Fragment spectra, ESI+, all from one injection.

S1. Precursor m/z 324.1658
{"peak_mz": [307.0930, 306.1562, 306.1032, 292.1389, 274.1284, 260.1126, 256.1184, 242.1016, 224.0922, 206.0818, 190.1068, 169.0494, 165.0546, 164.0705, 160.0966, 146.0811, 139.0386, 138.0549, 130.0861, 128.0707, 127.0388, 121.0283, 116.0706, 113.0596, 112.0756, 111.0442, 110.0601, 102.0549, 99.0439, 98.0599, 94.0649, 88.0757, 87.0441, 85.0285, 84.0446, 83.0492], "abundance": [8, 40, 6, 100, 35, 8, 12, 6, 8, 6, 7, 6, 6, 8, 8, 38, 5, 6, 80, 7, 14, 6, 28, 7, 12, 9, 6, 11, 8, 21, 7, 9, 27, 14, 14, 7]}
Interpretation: Ion formula C13H26NO8+; adduct and structure open. Class: Organooxygen compounds. Observed at 1.0 min.
Peaks:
83.0492: C5H7O+
84.0446: C4H6NO+
85.0285: C4H5O2+
87.0441: C4H7O2+
88.0757: C4H10NO+
94.0649: C6H8N+
98.0599: C5H8NO+
99.0439: C5H7O2+
102.0549: C4H8NO2+
110.0601: C6H8NO+
111.0442: C6H7O2+
112.0756: C6H10NO+
113.0596: C6H9O2+
116.0706: C5H10NO2+
121.0283: C7H5O2+
127.0388: C6H7O3+ (C7H19NO5 lost)
128.0707: C6H10NO2+ (C7H16O6 lost)
130.0861: C6H12NO2+ (C7H14O6 lost)
138.0549: C7H8NO2+ (C6H18O6 lost)
139.0386: C7H7O3+ (C6H19NO5 lost)
146.0811: C6H12NO3+ (C7H14O5 lost)
160.0966: C7H14NO3+ (C6H12O5 lost)
164.0705: C9H10NO2+ (C4H16O6 lost)
165.0546: C9H9O3+ (C4H17NO5 lost)
169.0494: C8H9O4+ (C5H17NO4 lost)
190.1068: C8H16NO4+ (C5H10O4 lost)
206.0818: C11H12NO3+ (C2H14O5 lost)
224.0922: C11H14NO4+ (C2H12O4 lost)
242.1016: C11H16NO5+ (C2H10O3 lost)
256.1184: C12H18NO5+ (CH8O3 lost)
260.1126: C11H18NO6+ (C2H8O2 lost)
274.1284: C12H20NO6+ (CH6O2 lost)
292.1389: C12H22NO7+ (CH4O lost)
306.1562: C13H24NO7+ (H2O lost)

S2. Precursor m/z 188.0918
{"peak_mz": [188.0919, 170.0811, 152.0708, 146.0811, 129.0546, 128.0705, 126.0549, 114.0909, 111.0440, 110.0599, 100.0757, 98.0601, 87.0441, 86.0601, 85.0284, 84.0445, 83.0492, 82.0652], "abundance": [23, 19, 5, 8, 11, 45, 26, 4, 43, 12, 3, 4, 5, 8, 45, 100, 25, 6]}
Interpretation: Ion formula C8H14NO4+; adduct and structure open. Class: Organooxygen compounds. May be an in-source fragment. Observed at 1.0 min.
Peaks:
82.0652: C5H8N+ (C3H6O4 lost)
83.0492: C5H7O+ (C3H7NO3 lost)
84.0445: C4H6NO+ (C4H8O3 lost)
85.0284: C4H5O2+ (C4H9NO2 lost)
86.0601: C4H8NO+ (C4H6O3 lost)
87.0441: C4H7O2+ (C4H7NO2 lost)
98.0601: C5H8NO+ (C3H6O3 lost)
110.0599: C6H8NO+ (C2H6O3 lost)
111.0440: C6H7O2+ (C2H7NO2 lost)
126.0549: C6H8NO2+ (C2H6O2 lost)
128.0705: C6H10NO2+ (C2H4O2 lost)
129.0546: C6H9O3+ (C2H5NO lost)
146.0811: C6H12NO3+ (C2H2O lost)
152.0708: C8H10NO2+ (2 H2O lost)
170.0811: C8H12NO3+ (H2O lost)
188.0919: precursor

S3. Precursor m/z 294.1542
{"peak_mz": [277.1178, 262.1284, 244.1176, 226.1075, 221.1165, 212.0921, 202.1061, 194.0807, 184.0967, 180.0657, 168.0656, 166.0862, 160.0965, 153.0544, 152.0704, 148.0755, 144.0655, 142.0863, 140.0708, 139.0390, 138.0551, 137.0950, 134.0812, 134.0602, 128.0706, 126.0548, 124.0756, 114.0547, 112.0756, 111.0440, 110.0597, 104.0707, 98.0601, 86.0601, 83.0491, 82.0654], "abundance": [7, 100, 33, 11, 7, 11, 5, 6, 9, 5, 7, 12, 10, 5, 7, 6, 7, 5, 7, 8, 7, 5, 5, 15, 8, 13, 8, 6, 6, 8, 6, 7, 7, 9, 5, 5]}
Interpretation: Likely formula C12H23NO7 ([M+H]+, ion C12H24NO7+). Class: Organooxygen compounds. Observed at 1.1 min.
Peaks:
82.0654: C5H8N+
83.0491: C5H7O+
86.0601: C4H8NO+
98.0601: C5H8NO+ (C7H16O6 lost)
104.0707: C4H10NO2+ (C8H14O5 lost)
110.0597: C6H8NO+ (C6H16O6 lost)
111.0440: C6H7O2+ (C6H17NO5 lost)
112.0756: C6H10NO+ (C6H14O6 lost)
114.0547: C5H8NO2+ (C7H16O5 lost)
124.0756: C7H10NO+ (C5H14O6 lost)
126.0548: C6H8NO2+ (C6H16O5 lost)
128.0706: C6H10NO2+ (C6H14O5 lost)
134.0602: C8H8NO+ (C4H16O6 lost)
134.0812: C5H12NO3+ (C7H12O4 lost)
138.0551: C7H8NO2+ (C5H16O5 lost)
139.0390: C7H7O3+ (C5H17NO4 lost)
140.0708: C7H10NO2+ (C5H14O5 lost)
142.0863: C7H12NO2+ (C5H12O5 lost)
144.0655: C6H10NO3+ (C6H14O4 lost)
148.0755: C9H10NO+ (C3H14O6 lost)
152.0704: C8H10NO2+ (C4H14O5 lost)
153.0544: C8H9O3+ (C4H15NO4 lost)
160.0965: C7H14NO3+ (C5H10O4 lost)
166.0862: C9H12NO2+ (C3H12O5 lost)
180.0657: C9H10NO3+ (C3H14O4 lost)
184.0967: C9H14NO3+ (C3H10O4 lost)
194.0807: C10H12NO3+ (C2H12O4 lost)
212.0921: C10H14NO4+ (C2H10O3 lost)
226.1075: C11H16NO4+ (CH8O3 lost)
244.1176: C11H18NO5+ (CH6O2 lost)
262.1284: C11H20NO6+ (CH4O lost)

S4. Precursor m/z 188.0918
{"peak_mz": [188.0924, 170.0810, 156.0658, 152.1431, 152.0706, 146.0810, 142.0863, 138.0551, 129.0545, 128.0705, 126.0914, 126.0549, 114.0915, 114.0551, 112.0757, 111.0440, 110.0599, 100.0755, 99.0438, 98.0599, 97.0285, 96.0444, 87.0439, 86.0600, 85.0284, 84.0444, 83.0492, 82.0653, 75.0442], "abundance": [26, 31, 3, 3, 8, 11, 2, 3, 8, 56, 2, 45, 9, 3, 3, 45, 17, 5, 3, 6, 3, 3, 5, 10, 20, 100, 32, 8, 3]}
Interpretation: Ion formula C8H14NO4+; adduct and structure open. Class: Organooxygen compounds. May be an in-source fragment. Observed at 1.1 min.
Peaks:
82.0653: C5H8N+ (C3H6O4 lost)
83.0492: C5H7O+ (C3H7NO3 lost)
84.0444: C4H6NO+ (C4H8O3 lost)
85.0284: C4H5O2+ (C4H9NO2 lost)
86.0600: C4H8NO+ (C4H6O3 lost)
87.0439: C4H7O2+ (C4H7NO2 lost)
98.0599: C5H8NO+ (C3H6O3 lost)
100.0755: C5H10NO+ (C3H4O3 lost)
110.0599: C6H8NO+ (C2H6O3 lost)
111.0440: C6H7O2+ (C2H7NO2 lost)
114.0915: C6H12NO+ (C2H2O3 lost)
126.0549: C6H8NO2+ (C2H6O2 lost)
128.0705: C6H10NO2+ (C2H4O2 lost)
129.0545: C6H9O3+ (C2H5NO lost)
146.0810: C6H12NO3+ (C2H2O lost)
152.0706: C8H10NO2+ (2 H2O lost)
170.0810: C8H12NO3+ (H2O lost)
188.0924: precursor

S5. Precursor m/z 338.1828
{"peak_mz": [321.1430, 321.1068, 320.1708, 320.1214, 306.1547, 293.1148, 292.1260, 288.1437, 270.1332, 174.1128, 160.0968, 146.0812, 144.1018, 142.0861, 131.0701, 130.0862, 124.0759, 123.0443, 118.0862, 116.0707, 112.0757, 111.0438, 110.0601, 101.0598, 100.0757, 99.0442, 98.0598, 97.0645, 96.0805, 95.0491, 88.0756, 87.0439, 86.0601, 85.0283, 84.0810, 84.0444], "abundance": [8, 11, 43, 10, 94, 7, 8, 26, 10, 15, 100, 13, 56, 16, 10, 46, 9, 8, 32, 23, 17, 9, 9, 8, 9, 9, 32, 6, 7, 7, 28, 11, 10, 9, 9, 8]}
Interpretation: Likely formula C14H27NO8 ([M+H]+, ion C14H28NO8+). Class: Organooxygen compounds. Observed at 1.1 min.
Peaks:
84.0444: C4H6NO+
84.0810: C5H10N+
85.0283: C4H5O2+
86.0601: C4H8NO+
87.0439: C4H7O2+
88.0756: C4H10NO+
95.0491: C6H7O+
96.0805: C6H10N+
97.0645: C6H9O+
98.0598: C5H8NO+
99.0442: C5H7O2+
100.0757: C5H10NO+
101.0598: C5H9O2+
110.0601: C6H8NO+
111.0438: C6H7O2+
112.0757: C6H10NO+
116.0707: C5H10NO2+
118.0862: C5H12NO2+
123.0443: C7H7O2+
124.0759: C7H10NO+
130.0862: C6H12NO2+
131.0701: C6H11O3+
142.0861: C7H12NO2+ (C7H16O6 lost)
144.1018: C7H14NO2+ (C7H14O6 lost)
146.0812: C6H12NO3+ (C8H16O5 lost)
160.0968: C7H14NO3+ (C7H14O5 lost)
174.1128: C8H16NO3+ (C6H12O5 lost)
270.1332: C13H20NO5+ (CH8O3 lost)
288.1437: C13H22NO6+ (CH6O2 lost)
306.1547: C13H24NO7+ (CH4O lost)
320.1708: C14H26NO7+ (H2O lost)

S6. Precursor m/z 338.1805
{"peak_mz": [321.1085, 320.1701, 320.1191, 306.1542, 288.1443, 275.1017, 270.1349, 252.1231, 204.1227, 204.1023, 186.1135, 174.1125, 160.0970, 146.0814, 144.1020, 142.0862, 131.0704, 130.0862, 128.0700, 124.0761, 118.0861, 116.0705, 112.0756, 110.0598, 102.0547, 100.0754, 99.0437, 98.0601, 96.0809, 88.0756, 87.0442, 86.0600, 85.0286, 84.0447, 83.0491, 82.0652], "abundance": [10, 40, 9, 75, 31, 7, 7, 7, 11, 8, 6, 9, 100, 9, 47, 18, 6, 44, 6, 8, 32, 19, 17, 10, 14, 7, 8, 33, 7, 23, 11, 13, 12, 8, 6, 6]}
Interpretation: Ion formula C14H28NO8+; adduct and structure open. Class: Organooxygen compounds. Observed at 1.1 min.
Peaks:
82.0652: C5H8N+
83.0491: C5H7O+
84.0447: C4H6NO+
85.0286: C4H5O2+
86.0600: C4H8NO+
87.0442: C4H7O2+
88.0756: C4H10NO+
96.0809: C6H10N+
98.0601: C5H8NO+
99.0437: C5H7O2+
100.0754: C5H10NO+
102.0547: C4H8NO2+
110.0598: C6H8NO+
112.0756: C6H10NO+
116.0705: C5H10NO2+
118.0861: C5H12NO2+
124.0761: C7H10NO+
128.0700: C6H10NO2+
130.0862: C6H12NO2+
131.0704: C6H11O3+
142.0862: C7H12NO2+ (C7H16O6 lost)
144.1020: C7H14NO2+ (C7H14O6 lost)
146.0814: C6H12NO3+ (C8H16O5 lost)
160.0970: C7H14NO3+ (C7H14O5 lost)
174.1125: C8H16NO3+ (C6H12O5 lost)
186.1135: C9H16NO3+ (C5H12O5 lost)
204.1023: C12H14NO2+ (C2H14O6 lost)
204.1227: C9H18NO4+ (C5H10O4 lost)
252.1231: C13H18NO4+ (CH10O4 lost)
270.1349: C13H20NO5+ (CH8O3 lost)
288.1443: C13H22NO6+ (CH6O2 lost)
306.1542: C13H24NO7+ (CH4O lost)
320.1701: C14H26NO7+ (H2O lost)

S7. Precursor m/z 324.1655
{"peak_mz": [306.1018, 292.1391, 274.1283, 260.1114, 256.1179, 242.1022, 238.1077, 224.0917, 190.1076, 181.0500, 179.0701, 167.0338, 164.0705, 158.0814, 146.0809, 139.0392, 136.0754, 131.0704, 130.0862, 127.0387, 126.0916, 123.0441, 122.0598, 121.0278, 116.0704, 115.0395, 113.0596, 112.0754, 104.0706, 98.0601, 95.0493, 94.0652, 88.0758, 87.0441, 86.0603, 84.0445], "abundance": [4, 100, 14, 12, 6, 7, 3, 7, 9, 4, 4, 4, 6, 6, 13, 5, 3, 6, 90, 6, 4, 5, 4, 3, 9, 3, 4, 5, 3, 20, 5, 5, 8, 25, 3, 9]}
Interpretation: Likely formula C13H25NO8 ([M+H]+, ion C13H26NO8+). Class: Organooxygen compounds. Observed at 1.2 min.
Peaks:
84.0445: C4H6NO+
87.0441: C4H7O2+
88.0758: C4H10NO+
94.0652: C6H8N+
95.0493: C6H7O+
98.0601: C5H8NO+
112.0754: C6H10NO+
116.0704: C5H10NO2+
122.0598: C7H8NO+
123.0441: C7H7O2+
126.0916: C7H12NO+ (C6H14O7 lost)
127.0387: C6H7O3+ (C7H19NO5 lost)
130.0862: C6H12NO2+ (C7H14O6 lost)
131.0704: C6H11O3+ (C7H15NO5 lost)
139.0392: C7H7O3+ (C6H19NO5 lost)
146.0809: C6H12NO3+ (C7H14O5 lost)
158.0814: C7H12NO3+ (C6H14O5 lost)
164.0705: C9H10NO2+ (C4H16O6 lost)
167.0338: C8H7O4+ (C5H19NO4 lost)
179.0701: C10H11O3+ (C3H15NO5 lost)
190.1076: C8H16NO4+ (C5H10O4 lost)
224.0917: C11H14NO4+ (C2H12O4 lost)
242.1022: C11H16NO5+ (C2H10O3 lost)
256.1179: C12H18NO5+ (CH8O3 lost)
274.1283: C12H20NO6+ (CH6O2 lost)
292.1391: C12H22NO7+ (CH4O lost)

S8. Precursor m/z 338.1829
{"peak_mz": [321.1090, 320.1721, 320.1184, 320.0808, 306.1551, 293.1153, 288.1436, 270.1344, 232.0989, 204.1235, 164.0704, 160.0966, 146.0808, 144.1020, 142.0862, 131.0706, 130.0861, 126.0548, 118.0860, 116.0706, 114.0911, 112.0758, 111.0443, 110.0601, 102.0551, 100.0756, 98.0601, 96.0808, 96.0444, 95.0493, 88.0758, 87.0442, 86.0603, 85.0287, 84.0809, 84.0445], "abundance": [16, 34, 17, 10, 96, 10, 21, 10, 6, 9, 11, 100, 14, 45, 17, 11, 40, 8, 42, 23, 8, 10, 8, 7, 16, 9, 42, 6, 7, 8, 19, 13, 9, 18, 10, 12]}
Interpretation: Likely formula C14H27NO8 ([M+H]+, ion C14H28NO8+). Class: Organooxygen compounds. Observed at 1.2 min.
Peaks:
84.0445: C4H6NO+
84.0809: C5H10N+
85.0287: C4H5O2+
86.0603: C4H8NO+
87.0442: C4H7O2+
88.0758: C4H10NO+
95.0493: C6H7O+
96.0444: C5H6NO+
96.0808: C6H10N+
98.0601: C5H8NO+
100.0756: C5H10NO+
102.0551: C4H8NO2+
110.0601: C6H8NO+
111.0443: C6H7O2+
112.0758: C6H10NO+
114.0911: C6H12NO+
116.0706: C5H10NO2+
118.0860: C5H12NO2+
126.0548: C6H8NO2+
130.0861: C6H12NO2+
131.0706: C6H11O3+
142.0862: C7H12NO2+ (C7H16O6 lost)
144.1020: C7H14NO2+ (C7H14O6 lost)
146.0808: C6H12NO3+ (C8H16O5 lost)
160.0966: C7H14NO3+ (C7H14O5 lost)
164.0704: C9H10NO2+ (C5H18O6 lost)
204.1235: C9H18NO4+ (C5H10O4 lost)
270.1344: C13H20NO5+ (CH8O3 lost)
288.1436: C13H22NO6+ (CH6O2 lost)
306.1551: C13H24NO7+ (CH4O lost)
320.1721: C14H26NO7+ (H2O lost)

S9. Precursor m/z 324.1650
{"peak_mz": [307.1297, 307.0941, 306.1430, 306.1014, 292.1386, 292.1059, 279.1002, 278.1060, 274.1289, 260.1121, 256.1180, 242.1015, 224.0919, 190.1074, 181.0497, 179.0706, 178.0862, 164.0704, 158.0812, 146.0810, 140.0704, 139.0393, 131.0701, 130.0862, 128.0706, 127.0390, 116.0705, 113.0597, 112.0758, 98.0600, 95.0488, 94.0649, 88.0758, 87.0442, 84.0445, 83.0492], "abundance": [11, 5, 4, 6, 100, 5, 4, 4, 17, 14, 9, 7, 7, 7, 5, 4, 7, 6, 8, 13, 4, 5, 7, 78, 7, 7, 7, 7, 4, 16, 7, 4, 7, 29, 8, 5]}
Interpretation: Likely formula C13H25NO8 ([M+H]+, ion C13H26NO8+). Class: Organooxygen compounds. Observed at 1.3 min.
Peaks:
83.0492: C5H7O+
84.0445: C4H6NO+
87.0442: C4H7O2+
88.0758: C4H10NO+
95.0488: C6H7O+
98.0600: C5H8NO+
113.0597: C6H9O2+
116.0705: C5H10NO2+
127.0390: C6H7O3+ (C7H19NO5 lost)
128.0706: C6H10NO2+ (C7H16O6 lost)
130.0862: C6H12NO2+ (C7H14O6 lost)
131.0701: C6H11O3+ (C7H15NO5 lost)
139.0393: C7H7O3+ (C6H19NO5 lost)
146.0810: C6H12NO3+ (C7H14O5 lost)
158.0812: C7H12NO3+ (C6H14O5 lost)
164.0704: C9H10NO2+ (C4H16O6 lost)
178.0862: C10H12NO2+ (C3H14O6 lost)
190.1074: C8H16NO4+ (C5H10O4 lost)
224.0919: C11H14NO4+ (C2H12O4 lost)
242.1015: C11H16NO5+ (C2H10O3 lost)
256.1180: C12H18NO5+ (CH8O3 lost)
260.1121: C11H18NO6+ (C2H8O2 lost)
274.1289: C12H20NO6+ (CH6O2 lost)
292.1386: C12H22NO7+ (CH4O lost)

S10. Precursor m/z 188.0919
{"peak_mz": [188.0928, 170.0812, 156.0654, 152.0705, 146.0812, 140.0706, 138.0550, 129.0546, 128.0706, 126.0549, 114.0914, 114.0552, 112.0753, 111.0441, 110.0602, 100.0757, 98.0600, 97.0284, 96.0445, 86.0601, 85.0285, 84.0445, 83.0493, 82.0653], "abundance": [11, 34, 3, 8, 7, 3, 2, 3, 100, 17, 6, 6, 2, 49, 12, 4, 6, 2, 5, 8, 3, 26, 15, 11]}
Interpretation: Ion formula C8H14NO4+; adduct and structure open. Class: Organooxygen compounds. May be an in-source fragment. Observed at 1.3 min.
Peaks:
82.0653: C5H8N+ (C3H6O4 lost)
83.0493: C5H7O+ (C3H7NO3 lost)
84.0445: C4H6NO+ (C4H8O3 lost)
86.0601: C4H8NO+ (C4H6O3 lost)
96.0445: C5H6NO+ (C3H8O3 lost)
98.0600: C5H8NO+ (C3H6O3 lost)
110.0602: C6H8NO+ (C2H6O3 lost)
111.0441: C6H7O2+ (C2H7NO2 lost)
114.0552: C5H8NO2+ (C3H6O2 lost)
114.0914: C6H12NO+ (C2H2O3 lost)
126.0549: C6H8NO2+ (C2H6O2 lost)
128.0706: C6H10NO2+ (C2H4O2 lost)
146.0812: C6H12NO3+ (C2H2O lost)
152.0705: C8H10NO2+ (2 H2O lost)
170.0812: C8H12NO3+ (H2O lost)
188.0928: precursor

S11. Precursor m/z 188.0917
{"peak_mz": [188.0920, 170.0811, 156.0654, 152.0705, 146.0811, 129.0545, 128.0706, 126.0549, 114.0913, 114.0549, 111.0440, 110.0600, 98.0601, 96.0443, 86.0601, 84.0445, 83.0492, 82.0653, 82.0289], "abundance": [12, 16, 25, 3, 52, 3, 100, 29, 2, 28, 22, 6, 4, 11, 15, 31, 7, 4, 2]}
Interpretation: Ion formula C8H14NO4+; adduct and structure open. Class: Organooxygen compounds. May be an in-source fragment. Observed at 1.4 min.
Peaks:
83.0492: C5H7O+ (C3H7NO3 lost)
84.0445: C4H6NO+ (C4H8O3 lost)
86.0601: C4H8NO+ (C4H6O3 lost)
96.0443: C5H6NO+ (C3H8O3 lost)
110.0600: C6H8NO+ (C2H6O3 lost)
111.0440: C6H7O2+ (C2H7NO2 lost)
114.0549: C5H8NO2+ (C3H6O2 lost)
126.0549: C6H8NO2+ (C2H6O2 lost)
128.0706: C6H10NO2+ (C2H4O2 lost)
146.0811: C6H12NO3+ (C2H2O lost)
156.0654: C7H10NO3+ (CH4O lost)
170.0811: C8H12NO3+ (H2O lost)
188.0920: precursor

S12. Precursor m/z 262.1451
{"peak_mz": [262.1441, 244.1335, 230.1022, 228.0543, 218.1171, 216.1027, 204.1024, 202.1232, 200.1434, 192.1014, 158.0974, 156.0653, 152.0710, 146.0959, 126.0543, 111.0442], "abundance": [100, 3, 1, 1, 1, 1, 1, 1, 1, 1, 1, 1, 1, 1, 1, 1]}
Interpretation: Ion formula C15H20NO3+; adduct and structure open. Observed at 1.6 min.
Peaks:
111.0442: C6H7O2+ (C9H13NO lost)
126.0543: C6H8NO2+ (C9H12O lost)
146.0959: C10H12N+ (C5H8O3 lost)
152.0710: C8H10NO2+ (C7H10O lost)
156.0653: C7H10NO3+ (C8H10 lost)
158.0974: C11H12N+ (C4H8O3 lost)
192.1014: C11H14NO2+ (C4H6O lost)
200.1434: C14H18N+ (CH2O3 lost)
202.1232: C13H16NO+ (C2H4O2 lost)
204.1024: C12H14NO2+ (C3H6O lost)
216.1027: C13H14NO2+ (C2H6O lost)
218.1171: C13H16NO2+ (C2H4O lost)
244.1335: C15H18NO2+ (H2O lost)
262.1441: precursor

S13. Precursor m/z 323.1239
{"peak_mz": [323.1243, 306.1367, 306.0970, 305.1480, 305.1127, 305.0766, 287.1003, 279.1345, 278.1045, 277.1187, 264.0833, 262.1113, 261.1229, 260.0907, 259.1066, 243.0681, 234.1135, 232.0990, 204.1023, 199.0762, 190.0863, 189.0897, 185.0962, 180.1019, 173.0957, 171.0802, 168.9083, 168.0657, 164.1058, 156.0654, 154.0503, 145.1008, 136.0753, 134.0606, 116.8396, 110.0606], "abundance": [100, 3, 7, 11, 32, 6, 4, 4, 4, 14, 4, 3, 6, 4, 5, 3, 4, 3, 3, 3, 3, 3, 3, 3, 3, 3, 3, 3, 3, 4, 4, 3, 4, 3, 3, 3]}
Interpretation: Ion formula C15H19N2O6+; adduct and structure open. Observed at 1.7 min.
Peaks:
110.0606: C6H8NO+
134.0606: C8H8NO+ (C7H11NO5 lost)
136.0753: C8H10NO+ (C7H9NO5 lost)
145.1008: C11H13+ (C4H6N2O6 lost)
154.0503: C7H8NO3+ (C8H11NO3 lost)
156.0654: C7H10NO3+ (C8H9NO3 lost)
168.0657: C8H10NO3+ (C7H9NO3 lost)
171.0802: C12H11O+ (C3H8N2O5 lost)
173.0957: C12H13O+ (C3H6N2O5 lost)
180.1019: C10H14NO2+ (C5H5NO4 lost)
185.0962: C13H13O+ (C2H6N2O5 lost)
190.0863: C11H12NO2+ (C4H7NO4 lost)
199.0762: C13H11O2+ (C2H8N2O4 lost)
204.1023: C12H14NO2+ (C3H5NO4 lost)
234.1135: C13H16NO3+ (C2H3NO3 lost)
259.1066: C14H15N2O3+ (CH2O2 + H2O lost)
260.0907: C14H14NO4+ (CH5NO2 lost)
261.1229: C14H17N2O3+ (CH2O3 lost)
277.1187: C14H17N2O4+ (CH2O2 lost)
279.1345: C14H19N2O4+ (CO2 lost)
305.1127: C15H17N2O5+ (H2O lost)
306.0970: C15H16NO6+ (NH3 lost)
323.1243: precursor

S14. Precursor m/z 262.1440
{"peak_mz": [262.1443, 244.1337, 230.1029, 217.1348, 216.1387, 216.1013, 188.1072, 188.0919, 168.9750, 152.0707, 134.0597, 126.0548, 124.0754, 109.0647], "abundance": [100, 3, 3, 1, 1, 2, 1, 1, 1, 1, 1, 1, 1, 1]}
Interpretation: Ion formula C15H20NO3+; adduct and structure open. Observed at 1.8 min.
Peaks:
109.0647: C7H9O+ (C8H11NO2 lost)
124.0754: C7H10NO+ (C8H10O2 lost)
126.0548: C6H8NO2+ (C9H12O lost)
134.0597: C8H8NO+ (C7H12O2 lost)
152.0707: C8H10NO2+ (C7H10O lost)
188.1072: C12H14NO+ (C3H6O2 lost)
216.1013: C13H14NO2+ (C2H6O lost)
216.1387: C14H18NO+ (CH2O2 lost)
244.1337: C15H18NO2+ (H2O lost)
262.1443: precursor

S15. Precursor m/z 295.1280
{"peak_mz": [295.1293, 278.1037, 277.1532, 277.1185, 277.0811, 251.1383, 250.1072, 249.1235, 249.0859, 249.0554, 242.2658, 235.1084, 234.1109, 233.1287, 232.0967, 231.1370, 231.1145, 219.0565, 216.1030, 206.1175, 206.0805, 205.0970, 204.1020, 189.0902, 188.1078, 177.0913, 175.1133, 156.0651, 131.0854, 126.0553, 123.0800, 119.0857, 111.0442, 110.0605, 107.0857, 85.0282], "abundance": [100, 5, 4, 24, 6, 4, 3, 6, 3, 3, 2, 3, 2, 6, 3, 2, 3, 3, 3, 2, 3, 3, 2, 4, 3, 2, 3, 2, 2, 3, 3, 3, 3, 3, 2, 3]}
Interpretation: Ion formula probably C14H19N2O5+. Observed at 1.8 min.
Peaks:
85.0282: C4H5O2+
107.0857: C8H11+ (C6H8N2O5 lost)
110.0605: C6H8NO+ (C8H11NO4 lost)
111.0442: C6H7O2+ (C8H12N2O3 lost)
119.0857: C9H11+ (C5H8N2O5 lost)
123.0800: C8H11O+ (C6H8N2O4 lost)
126.0553: C6H8NO2+ (C8H11NO3 lost)
131.0854: C10H11+ (C4H8N2O5 lost)
156.0651: C7H10NO3+ (C7H9NO2 lost)
177.0913: C11H13O2+ (C3H6N2O3 lost)
188.1078: C12H14NO+ (C2H5NO4 lost)
189.0902: C12H13O2+ (C2H6N2O3 lost)
204.1020: C12H14NO2+ (C2H5NO3 lost)
205.0970: C11H13N2O2+ (C3H6O3 lost)
206.0805: C11H12NO3+ (C3H7NO2 lost)
206.1175: C12H16NO2+ (C2H3NO3 lost)
216.1030: C13H14NO2+ (CH5NO3 lost)
232.0967: C13H14NO3+ (CH5NO2 lost)
233.1287: C13H17N2O2+ (CH2O3 lost)
235.1084: C12H15N2O3+ (C2H4O2 lost)
249.0859: C12H13N2O4+ (C2H6O lost)
249.1235: C13H17N2O3+ (CH2O2 lost)
250.1072: C13H16NO4+ (CH3NO lost)
251.1383: C13H19N2O3+ (CO2 lost)
277.1185: C14H17N2O4+ (H2O lost)
278.1037: C14H16NO5+ (NH3 lost)
295.1293: precursor

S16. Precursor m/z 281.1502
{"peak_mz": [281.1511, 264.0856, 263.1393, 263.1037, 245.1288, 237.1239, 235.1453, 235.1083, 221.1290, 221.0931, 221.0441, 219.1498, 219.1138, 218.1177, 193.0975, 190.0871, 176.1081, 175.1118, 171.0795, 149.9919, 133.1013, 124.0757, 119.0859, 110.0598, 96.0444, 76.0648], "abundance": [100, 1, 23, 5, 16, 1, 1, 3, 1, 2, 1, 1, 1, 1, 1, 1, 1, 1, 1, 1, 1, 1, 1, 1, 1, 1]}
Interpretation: Ion formula C14H21N2O4+; adduct and structure open. Observed at 1.8 min.
Candidates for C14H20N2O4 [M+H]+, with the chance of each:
16% NCCCC(NC(Cc1ccccc1)C(=O)O)C(=O)O
9% 2,5-bis(propylamino)terephthalic acid, CCCNc1cc(C(=O)O)c(NCCC)cc1C(=O)O
75% something else
Peaks:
96.0444: C5H6NO+ (C9H15NO3 lost)
110.0598: C6H8NO+ (C8H13NO3 lost)
119.0859: C9H11+ (C5H10N2O4 lost)
175.1118: C12H15O+ (C2H6N2O3 lost)
193.0975: C10H13N2O2+ (C4H8O2 lost)
218.1177: C13H16NO2+ (CH5NO2 lost)
219.1138: C12H15N2O2+ (C2H6O2 lost)
219.1498: C13H19N2O+ (CH2O3 lost)
221.0931: C11H13N2O3+ (C3H8O lost)
221.1290: C12H17N2O2+ (C2H4O2 lost)
235.1083: C12H15N2O3+ (C2H6O lost)
235.1453: C13H19N2O2+ (CH2O2 lost)
237.1239: C12H17N2O3+ (C2H4O lost)
245.1288: C14H17N2O2+ (2 H2O lost)
263.1393: C14H19N2O3+ (H2O lost)
281.1511: precursor

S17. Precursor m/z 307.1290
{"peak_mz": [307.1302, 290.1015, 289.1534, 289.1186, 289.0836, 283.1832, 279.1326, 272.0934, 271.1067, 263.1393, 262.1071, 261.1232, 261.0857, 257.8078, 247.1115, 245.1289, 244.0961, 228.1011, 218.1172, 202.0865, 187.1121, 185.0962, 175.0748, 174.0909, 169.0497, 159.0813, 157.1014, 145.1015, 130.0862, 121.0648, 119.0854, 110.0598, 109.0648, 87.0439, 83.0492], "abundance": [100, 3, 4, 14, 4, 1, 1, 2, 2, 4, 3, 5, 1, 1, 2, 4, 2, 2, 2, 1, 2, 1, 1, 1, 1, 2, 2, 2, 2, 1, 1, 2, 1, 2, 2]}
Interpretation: Ion formula C15H19N2O5+; adduct and structure open. Observed at 1.9 min.
Peaks:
83.0492: C5H7O+
87.0439: C4H7O2+
109.0648: C7H9O+ (C8H10N2O4 lost)
110.0598: C6H8NO+ (C9H11NO4 lost)
119.0854: C9H11+ (C6H8N2O5 lost)
121.0648: C8H9O+ (C7H10N2O4 lost)
130.0862: C6H12NO2+ (C9H7NO3 lost)
145.1015: C11H13+ (C4H6N2O5 lost)
157.1014: C12H13+ (C3H6N2O5 lost)
159.0813: C11H11O+ (C4H8N2O4 lost)
169.0497: C8H9O4+ (C7H10N2O lost)
174.0909: C11H12NO+ (C4H7NO4 lost)
175.0748: C11H11O2+ (C4H8N2O3 lost)
185.0962: C13H13O+ (C2H6N2O4 lost)
187.1121: C13H15O+ (C2H4N2O4 lost)
202.0865: C12H12NO2+ (C3H7NO3 lost)
218.1172: C13H16NO2+ (C2H3NO3 lost)
228.1011: C14H14NO2+ (CH5NO3 lost)
244.0961: C14H14NO3+ (CH5NO2 lost)
245.1289: C14H17N2O2+ (CH2O3 lost)
261.0857: C13H13N2O4+ (C2H6O lost)
261.1232: C14H17N2O3+ (CH2O2 lost)
262.1071: C14H16NO4+ (CH3NO lost)
263.1393: C14H19N2O3+ (CO2 lost)
271.1067: C15H15N2O3+ (2 H2O lost)
279.1326: C14H19N2O4+ (CO lost)
289.1186: C15H17N2O4+ (H2O lost)
290.1015: C15H16NO5+ (NH3 lost)
307.1302: precursor

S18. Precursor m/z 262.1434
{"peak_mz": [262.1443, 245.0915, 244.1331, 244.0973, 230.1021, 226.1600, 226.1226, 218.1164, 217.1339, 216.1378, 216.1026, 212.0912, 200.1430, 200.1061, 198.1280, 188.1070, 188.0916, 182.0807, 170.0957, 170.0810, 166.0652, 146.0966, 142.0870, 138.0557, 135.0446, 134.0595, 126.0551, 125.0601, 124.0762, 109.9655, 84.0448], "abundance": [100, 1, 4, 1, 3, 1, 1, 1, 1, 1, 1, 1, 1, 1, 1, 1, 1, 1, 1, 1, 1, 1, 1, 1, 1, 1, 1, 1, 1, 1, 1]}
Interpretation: Ion formula C15H20NO3+; adduct and structure open. Observed at 1.9 min.
Peaks:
84.0448: C4H6NO+ (C11H14O2 lost)
124.0762: C7H10NO+ (C8H10O2 lost)
125.0601: C7H9O2+ (C8H11NO lost)
126.0551: C6H8NO2+ (C9H12O lost)
134.0595: C8H8NO+ (C7H12O2 lost)
135.0446: C8H7O2+ (C7H13NO lost)
138.0557: C7H8NO2+ (C8H12O lost)
142.0870: C7H12NO2+ (C8H8O lost)
146.0966: C10H12N+ (C5H8O3 lost)
166.0652: C12H8N+ (C3H12O3 lost)
170.0810: C8H12NO3+ (C7H8 lost)
170.0957: C12H12N+ (C3H8O3 lost)
182.0807: C9H12NO3+ (C6H8 lost)
188.1070: C12H14NO+ (C3H6O2 lost)
198.1280: C14H16N+ (CH2O2 + H2O lost)
200.1061: C13H14NO+ (C2H6O2 lost)
200.1430: C14H18N+ (CH2O3 lost)
216.1026: C13H14NO2+ (C2H6O lost)
216.1378: C14H18NO+ (CH2O2 lost)
226.1226: C15H16NO+ (2 H2O lost)
244.1331: C15H18NO2+ (H2O lost)
262.1443: precursor

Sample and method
Source given for the study: environmental samples
Mass spectrometer: Q Exactive
Method: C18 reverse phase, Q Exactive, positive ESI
Extract: solid phase extraction (PPL), methanol
Material: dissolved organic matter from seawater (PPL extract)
Dataset: Lab ETNP 2017 and 2018
